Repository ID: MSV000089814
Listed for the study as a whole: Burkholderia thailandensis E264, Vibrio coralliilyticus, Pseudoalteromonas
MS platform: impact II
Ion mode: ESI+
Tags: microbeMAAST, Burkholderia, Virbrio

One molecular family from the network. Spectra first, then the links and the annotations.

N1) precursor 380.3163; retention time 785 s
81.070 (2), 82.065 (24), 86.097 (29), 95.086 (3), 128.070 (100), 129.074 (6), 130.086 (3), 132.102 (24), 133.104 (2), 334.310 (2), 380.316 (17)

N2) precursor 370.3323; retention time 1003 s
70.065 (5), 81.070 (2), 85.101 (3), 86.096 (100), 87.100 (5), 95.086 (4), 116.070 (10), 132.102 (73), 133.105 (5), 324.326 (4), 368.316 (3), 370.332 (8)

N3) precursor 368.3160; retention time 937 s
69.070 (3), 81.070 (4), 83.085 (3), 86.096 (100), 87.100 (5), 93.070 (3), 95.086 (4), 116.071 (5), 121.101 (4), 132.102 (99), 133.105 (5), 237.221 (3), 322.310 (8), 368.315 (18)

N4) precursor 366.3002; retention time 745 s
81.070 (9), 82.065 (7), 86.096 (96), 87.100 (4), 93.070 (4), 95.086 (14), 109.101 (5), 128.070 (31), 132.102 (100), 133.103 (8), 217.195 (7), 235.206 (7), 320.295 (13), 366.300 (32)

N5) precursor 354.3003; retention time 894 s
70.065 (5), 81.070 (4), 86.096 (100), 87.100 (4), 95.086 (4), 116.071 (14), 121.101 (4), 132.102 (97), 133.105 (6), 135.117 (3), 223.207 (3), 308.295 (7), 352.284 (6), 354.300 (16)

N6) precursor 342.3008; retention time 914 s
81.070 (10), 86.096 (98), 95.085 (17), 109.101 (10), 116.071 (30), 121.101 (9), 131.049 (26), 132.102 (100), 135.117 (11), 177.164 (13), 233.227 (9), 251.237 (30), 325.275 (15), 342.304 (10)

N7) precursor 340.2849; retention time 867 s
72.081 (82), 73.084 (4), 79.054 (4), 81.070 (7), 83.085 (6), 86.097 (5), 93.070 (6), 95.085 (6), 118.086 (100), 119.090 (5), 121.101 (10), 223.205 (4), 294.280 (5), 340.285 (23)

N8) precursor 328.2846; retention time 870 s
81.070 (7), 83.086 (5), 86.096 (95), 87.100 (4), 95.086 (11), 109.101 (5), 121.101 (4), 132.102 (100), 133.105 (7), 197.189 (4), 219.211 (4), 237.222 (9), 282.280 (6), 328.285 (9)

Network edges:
N5 to N4: +12.000, +C
N4 to N1: +14.016, +CH2
N5 to N3: +14.016, +CH2
N5 to N2: +16.032, +CH4
N7 to N5: +14.015, +CH2
N8 to N5: +26.016, +C2H2
N6 to N5: +12.000, +C

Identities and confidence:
N4: Neutral losses: CH2O2 (formic acid (or H2O + CO)) to 320.295. Characteristic ions: 86.096 leucine/isoleucine immonium. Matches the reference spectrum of FA 16:2 amide of leucine: C22H39NO3, ion [M+H]+.
N5: Main product ions: 308.295 C20H38NO+, 132.102 C6H14NO2+, 116.071 C5H10NO2+, 86.096 C5H12N+, 81.070 C6H9+, 70.065 C4H8N+. Ion C21H40NO3+, likely [M+H]+ of C21H39NO3; structure open. Likely class: Carboxylic acids and derivatives. Confidence 0.98.
N1: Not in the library, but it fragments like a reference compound (CCCCCCCCCCCCCCCCC(=O)NC(CC(C)C)C(=O)O) offset by -4.0313 = -H4. So [M+H]+ of C23H41NO3. The formula is firmer than the structure.
N3: Fragment formulas: 322.310 C21H40NO+, 132.102 C6H14NO2+, 86.096 C5H12N+. The ion is C22H42NO3+. Confidence 1.00.
N2: Fragments: 324.326 C21H42NO+, 132.102 C6H14NO2+, 116.070 C5H10NO2+, 95.086 C7H11+, 86.096 C5H12N+, 70.065 C4H8N+. Ion C22H44NO3+, likely [M+H]+ of C22H43NO3; structure open. Confidence 0.98.
N7: Main product ions: 121.101 C9H13+, 118.086 C5H12NO2+, 81.070 C6H9+, 72.081 C4H10N+. Ion C20H38NO3+, likely [M+H]+ of C20H37NO3; structure open. Confidence 0.94.
N8: [M+H]+ of C19H37NO3; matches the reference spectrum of CCCCCCCCCCCCC(=O)NC(CC(C)C)C(=O)O. Chain isomers are possible.
N6: The ion is C20H40NO3+.
